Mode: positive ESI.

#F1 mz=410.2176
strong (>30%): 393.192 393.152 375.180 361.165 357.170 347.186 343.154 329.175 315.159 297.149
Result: Ion C21H32NO7+, likely [M+NH4]+ of C21H28O7; structure open. RT = 7.7 min.
Peak assignments: m/z 297.149 C19H21O3+ loss of C2H11NO4; m/z 315.159 C19H23O4+ loss of C2H9NO3; m/z 329.175 C20H25O4+ loss of CH7NO3; m/z 343.154 C20H23O5+ loss of CH9NO2; m/z 347.186 C20H27O5+ loss of CH5NO2; m/z 357.170 C21H25O5+ loss of 2 H2O + NH3; m/z 361.165 C20H25O6+ loss of CH7NO; m/z 375.180 C21H27O6+ loss of H2O + NH3; m/z 393.192 C21H29O7+ loss of NH3

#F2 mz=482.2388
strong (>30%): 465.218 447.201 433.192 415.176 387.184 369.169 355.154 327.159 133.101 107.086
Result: Ion formula C24H36NO9+; adduct and structure open. RT = 7.7 min.
Peak assignments: m/z 107.086 C8H11+; m/z 133.101 C10H13+; m/z 355.154 C21H23O5+ loss of C3H13NO4; m/z 369.169 C22H25O5+ loss of C2H11NO4; m/z 415.176 C23H27O7+ loss of CH9NO2; m/z 447.201 C24H31O8+ loss of H2O + NH3

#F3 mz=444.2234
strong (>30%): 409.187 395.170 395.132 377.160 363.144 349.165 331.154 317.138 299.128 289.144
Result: Ion C21H34NO9+, likely [M+NH4]+ of C21H30O9; structure open. RT = 7.7 min.
Peak assignments: m/z 299.128 C18H19O4+ loss of C3H15NO5; m/z 317.138 C18H21O5+ loss of C3H13NO4; m/z 331.154 C19H23O5+ loss of C2H11NO4; m/z 349.165 C19H25O6+ loss of C2H9NO3; m/z 363.144 C19H23O7+ loss of C2H11NO2; m/z 377.160 C20H25O7+ loss of CH9NO2; m/z 395.170 C20H27O8+ loss of CH7NO; m/z 409.187 C21H29O8+ loss of H2O + NH3

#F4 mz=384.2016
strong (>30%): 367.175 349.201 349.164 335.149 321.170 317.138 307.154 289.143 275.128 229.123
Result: Ion C19H30NO7+, likely [M+NH4]+ of C19H26O7; structure open. RT = 7.7 min.
Peak assignments: m/z 275.128 C16H19O4+ loss of C3H11NO3; m/z 289.143 C17H21O4+ loss of C2H9NO3; m/z 307.154 C17H23O5+ loss of C2H7NO2; m/z 317.138 C18H21O5+ loss of CH9NO2; m/z 321.170 C18H25O5+ loss of CH5NO2; m/z 335.149 C18H23O6+ loss of CH7NO; m/z 349.164 C19H25O6+ loss of H2O + NH3; m/z 367.175 C19H27O7+ loss of NH3

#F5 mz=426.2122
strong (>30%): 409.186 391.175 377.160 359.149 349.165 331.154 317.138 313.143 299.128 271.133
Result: Ion C21H32NO8+, likely [M+NH4]+ of C21H28O8; structure open. RT = 7.7 min.
Peak assignments: m/z 299.128 C18H19O4+ loss of C3H13NO4; m/z 313.143 C19H21O4+ loss of C2H11NO4; m/z 317.138 C18H21O5+ loss of C3H11NO3; m/z 331.154 C19H23O5+ loss of C2H9NO3; m/z 349.165 C19H25O6+ loss of C2H7NO2; m/z 359.149 C20H23O6+ loss of CH9NO2; m/z 377.160 C20H25O7+ loss of CH7NO; m/z 391.175 C21H27O7+ loss of H2O + NH3; m/z 409.186 C21H29O8+ loss of NH3

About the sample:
Source given for the study: Ocean Environmental Samples
MS platform: Q Exactive
Study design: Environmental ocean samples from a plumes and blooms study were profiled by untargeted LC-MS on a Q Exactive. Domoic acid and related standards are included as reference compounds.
Run details: method: Q Exactive LC-MS
Study: 220420 PlumesBlooms EnvMetabOrbi
Keywords: Ocean
Repository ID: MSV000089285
